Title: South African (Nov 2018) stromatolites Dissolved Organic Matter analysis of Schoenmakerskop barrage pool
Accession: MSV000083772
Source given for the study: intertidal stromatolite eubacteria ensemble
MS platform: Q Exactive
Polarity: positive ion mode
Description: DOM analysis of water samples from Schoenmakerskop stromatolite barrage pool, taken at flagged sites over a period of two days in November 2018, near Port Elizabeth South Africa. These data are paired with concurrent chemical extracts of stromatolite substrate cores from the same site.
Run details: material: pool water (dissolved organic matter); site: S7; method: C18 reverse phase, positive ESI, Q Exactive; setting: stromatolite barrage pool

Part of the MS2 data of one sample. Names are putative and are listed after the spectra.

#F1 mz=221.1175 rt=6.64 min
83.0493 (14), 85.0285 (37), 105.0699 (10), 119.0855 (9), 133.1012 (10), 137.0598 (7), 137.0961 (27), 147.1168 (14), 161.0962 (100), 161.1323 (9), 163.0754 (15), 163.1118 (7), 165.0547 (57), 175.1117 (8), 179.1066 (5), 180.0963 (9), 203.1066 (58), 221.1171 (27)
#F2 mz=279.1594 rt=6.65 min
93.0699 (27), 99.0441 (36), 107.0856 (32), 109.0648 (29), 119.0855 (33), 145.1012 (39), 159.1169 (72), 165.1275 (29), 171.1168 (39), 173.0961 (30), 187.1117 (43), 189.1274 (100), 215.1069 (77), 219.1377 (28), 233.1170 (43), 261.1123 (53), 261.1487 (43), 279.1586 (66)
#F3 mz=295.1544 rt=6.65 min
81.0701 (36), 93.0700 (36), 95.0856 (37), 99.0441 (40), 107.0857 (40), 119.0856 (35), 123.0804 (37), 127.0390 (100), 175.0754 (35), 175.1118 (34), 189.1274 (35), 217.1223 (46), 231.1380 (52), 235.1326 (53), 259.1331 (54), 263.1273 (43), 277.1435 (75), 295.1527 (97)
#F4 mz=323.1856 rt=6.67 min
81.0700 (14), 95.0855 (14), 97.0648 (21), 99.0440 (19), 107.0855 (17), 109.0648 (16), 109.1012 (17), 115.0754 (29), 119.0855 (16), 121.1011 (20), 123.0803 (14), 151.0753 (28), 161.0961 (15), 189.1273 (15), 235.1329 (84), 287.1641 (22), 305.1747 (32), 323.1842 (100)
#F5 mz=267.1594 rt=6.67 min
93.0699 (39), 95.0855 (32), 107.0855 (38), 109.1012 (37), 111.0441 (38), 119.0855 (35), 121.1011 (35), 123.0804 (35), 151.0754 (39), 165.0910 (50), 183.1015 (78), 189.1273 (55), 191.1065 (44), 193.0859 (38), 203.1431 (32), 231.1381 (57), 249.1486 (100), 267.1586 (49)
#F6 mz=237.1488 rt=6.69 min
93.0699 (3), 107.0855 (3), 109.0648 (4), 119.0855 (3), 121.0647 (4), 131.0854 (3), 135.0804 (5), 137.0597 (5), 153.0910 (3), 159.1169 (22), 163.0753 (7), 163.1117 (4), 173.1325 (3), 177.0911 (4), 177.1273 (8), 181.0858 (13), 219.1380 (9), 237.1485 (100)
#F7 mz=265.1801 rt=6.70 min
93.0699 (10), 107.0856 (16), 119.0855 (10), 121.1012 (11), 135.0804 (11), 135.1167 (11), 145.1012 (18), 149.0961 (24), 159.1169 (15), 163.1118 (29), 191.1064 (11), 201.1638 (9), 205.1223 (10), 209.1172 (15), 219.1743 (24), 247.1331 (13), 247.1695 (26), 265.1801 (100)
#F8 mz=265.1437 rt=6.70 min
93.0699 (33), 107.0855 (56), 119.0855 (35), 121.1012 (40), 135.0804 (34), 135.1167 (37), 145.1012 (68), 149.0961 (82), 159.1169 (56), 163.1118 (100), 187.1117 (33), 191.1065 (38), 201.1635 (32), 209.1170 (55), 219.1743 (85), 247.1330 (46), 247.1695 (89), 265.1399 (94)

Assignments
F1 (221.1175): Composition C13H17O3+; not identified further.
Peak formulas, by exact mass: m/z 221.1171 precursor | m/z 203.1066 C13H15O2+ loss of H2O | m/z 179.1066 C11H15O2+ loss of C2H2O | m/z 175.1117 C12H15O+ loss of CH2O2 | m/z 165.0547 C9H9O3+ loss of C4H8 | m/z 163.1118 C11H15O+ loss of C2H2O2 | m/z 163.0754 C10H11O2+ loss of C3H6O | m/z 161.0962 C11H13O+ loss of C2H4O2 | m/z 147.1168 C11H15+ loss of C2H2O3 | m/z 137.0961 C9H13O+ loss of C4H4O2 | m/z 137.0598 C8H9O2+ loss of C5H8O | m/z 119.0855 C9H11+ loss of C4H6O3 | m/z 105.0699 C8H9+ loss of C5H8O3 | m/z 85.0285 C4H5O2+ loss of C9H12O | m/z 83.0493 C5H7O+ loss of C8H10O2
F2 (279.1594): Composition C16H23O4+; not identified further. Estimated probability 1.00.
Peak formulas, by exact mass: m/z 279.1586 precursor | m/z 261.1487 C16H21O3+ loss of H2O | m/z 233.1170 C14H17O3+ loss of C2H6O | m/z 219.1377 C14H19O2+ loss of C2H4O2 | m/z 215.1069 C14H15O2+ loss of C2H8O2 | m/z 189.1274 C13H17O+ loss of C3H6O3 | m/z 187.1117 C13H15O+ loss of C3H8O3 | m/z 173.0961 C12H13O+ loss of C4H10O3 | m/z 171.1168 C13H15+ loss of C3H8O4 | m/z 165.1275 C11H17O+ loss of C5H6O3 | m/z 159.1169 C12H15+ loss of C4H8O4 | m/z 145.1012 C11H13+ loss of C5H10O4 | m/z 119.0855 C9H11+ loss of C7H12O4 | m/z 109.0648 C7H9O+ loss of C9H14O3 | m/z 107.0856 C8H11+ loss of C8H12O4 | m/z 99.0441 C5H7O2+ loss of C11H16O2 | m/z 93.0699 C7H9+ loss of C9H14O4
F3 (295.1544): Composition C16H23O5+; not identified further. Estimated probability 1.00.
Peak formulas, by exact mass: m/z 295.1527 precursor | m/z 277.1435 C16H21O4+ loss of H2O | m/z 263.1273 C15H19O4+ loss of CH4O | m/z 259.1331 C16H19O3+ loss of 2 H2O | m/z 235.1326 C14H19O3+ loss of C2H4O2 | m/z 231.1380 C15H19O2+ loss of CH2O2 + H2O | m/z 217.1223 C14H17O2+ loss of C2H6O3 | m/z 189.1274 C13H17O+ loss of C3H6O4 | m/z 175.1118 C12H15O+ loss of C4H8O4 | m/z 175.0754 C11H11O2+ loss of C5H12O3 | m/z 127.0390 C6H7O3+ loss of C10H16O2 | m/z 119.0856 C9H11+ loss of C7H12O5 | m/z 107.0857 C8H11+ loss of C8H12O5 | m/z 99.0441 C5H7O2+ loss of C11H16O3 | m/z 95.0856 C7H11+ | m/z 93.0700 C7H9+ | m/z 81.0701 C6H9+
F4 (323.1856): Composition C18H27O5+; not identified further.
Peak formulas, by exact mass: m/z 323.1842 precursor | m/z 305.1747 C18H25O4+ loss of H2O | m/z 287.1641 C18H23O3+ loss of 2 H2O | m/z 235.1329 C14H19O3+ loss of C4H8O2 | m/z 189.1273 C13H17O+ loss of C5H10O4 | m/z 161.0961 C11H13O+ loss of C7H14O4 | m/z 151.0753 C9H11O2+ loss of C9H16O3 | m/z 119.0855 C9H11+ | m/z 115.0754 C6H11O2+ | m/z 109.1012 C8H13+ | m/z 109.0648 C7H9O+ | m/z 107.0855 C8H11+ | m/z 99.0440 C5H7O2+ | m/z 97.0648 C6H9O+ | m/z 95.0855 C7H11+ | m/z 81.0700 C6H9+
F5 (267.1594): Composition C15H23O4+; not identified further. Estimated probability 1.00.
Peak formulas, by exact mass: m/z 267.1586 precursor | m/z 249.1486 C15H21O3+ loss of H2O | m/z 231.1381 C15H19O2+ loss of 2 H2O | m/z 203.1431 C14H19O+ loss of CH2O2 + H2O | m/z 193.0859 C11H13O3+ loss of C4H10O | m/z 191.1065 C12H15O2+ loss of C3H8O2 | m/z 189.1273 C13H17O+ loss of C2H6O3 | m/z 183.1015 C10H15O3+ loss of C5H8O | m/z 165.0910 C10H13O2+ loss of C5H10O2 | m/z 151.0754 C9H11O2+ loss of C6H12O2 | m/z 119.0855 C9H11+ loss of C6H12O4 | m/z 111.0441 C6H7O2+ loss of C9H16O2 | m/z 109.1012 C8H13+ loss of C7H10O4 | m/z 107.0855 C8H11+ loss of C7H12O4 | m/z 95.0855 C7H11+ loss of C8H12O4 | m/z 93.0699 C7H9+ loss of C8H14O4
F6 (237.1488): Ion C14H21O3+, likely [M+H]+ of C14H20O3; structure open.
Peak formulas, by exact mass: m/z 237.1485 precursor | m/z 219.1380 C14H19O2+ loss of H2O | m/z 181.0858 C10H13O3+ loss of C4H8 | m/z 177.1273 C12H17O+ loss of C2H4O2 | m/z 177.0911 C11H13O2+ loss of C3H8O | m/z 173.1325 C13H17+ loss of CH2O2 + H2O | m/z 163.1117 C11H15O+ loss of C3H6O2 | m/z 163.0753 C10H11O2+ loss of C4H10O | m/z 159.1169 C12H15+ loss of C2H6O3 | m/z 153.0910 C9H13O2+ loss of C5H8O | m/z 137.0597 C8H9O2+ loss of C6H12O | m/z 135.0804 C9H11O+ loss of C5H10O2 | m/z 131.0854 C10H11+ loss of C4H10O3 | m/z 121.0647 C8H9O+ loss of C6H12O2 | m/z 119.0855 C9H11+ loss of C5H10O3 | m/z 109.0648 C7H9O+ loss of C7H12O2 | m/z 107.0855 C8H11+ loss of C6H10O3 | m/z 93.0699 C7H9+ loss of C7H12O3
F7 (265.1801): Composition C16H25O3+; not identified further.
Peak formulas, by exact mass: m/z 265.1801 precursor | m/z 247.1695 C16H23O2+ loss of H2O | m/z 219.1743 C15H23O+ loss of CH2O2 | m/z 209.1172 C12H17O3+ loss of C4H8 | m/z 205.1223 C13H17O2+ loss of C3H8O | m/z 201.1638 C15H21+ loss of CH2O2 + H2O | m/z 191.1064 C12H15O2+ loss of C4H10O | m/z 163.1118 C11H15O+ loss of C5H10O2 | m/z 159.1169 C12H15+ loss of C4H10O3 | m/z 149.0961 C10H13O+ loss of C6H12O2 | m/z 145.1012 C11H13+ loss of C5H12O3 | m/z 135.1167 C10H15+ loss of C6H10O3 | m/z 135.0804 C9H11O+ loss of C7H14O2 | m/z 119.0855 C9H11+ loss of C7H14O3 | m/z 107.0856 C8H11+ loss of C8H14O3 | m/z 93.0699 C7H9+ loss of C9H16O3
F8 (265.1437): Composition C15H21O4+; not identified further.
Peak formulas, by exact mass: m/z 247.1330 C15H19O3+ loss of H2O | m/z 209.1170 C12H17O3+ loss of C3H4O | m/z 191.1065 C12H15O2+ loss of C3H6O2 | m/z 187.1117 C13H15O+ loss of C2H6O3 | m/z 163.1118 C11H15O+ loss of C4H6O3 | m/z 159.1169 C12H15+ loss of C3H6O4 | m/z 149.0961 C10H13O+ loss of C5H8O3 | m/z 145.1012 C11H13+ loss of C4H8O4 | m/z 135.1167 C10H15+ loss of C5H6O4 | m/z 135.0804 C9H11O+ loss of C6H10O3 | m/z 119.0855 C9H11+ loss of C6H10O4 | m/z 107.0855 C8H11+ loss of C7H10O4 | m/z 93.0699 C7H9+ loss of C8H12O4
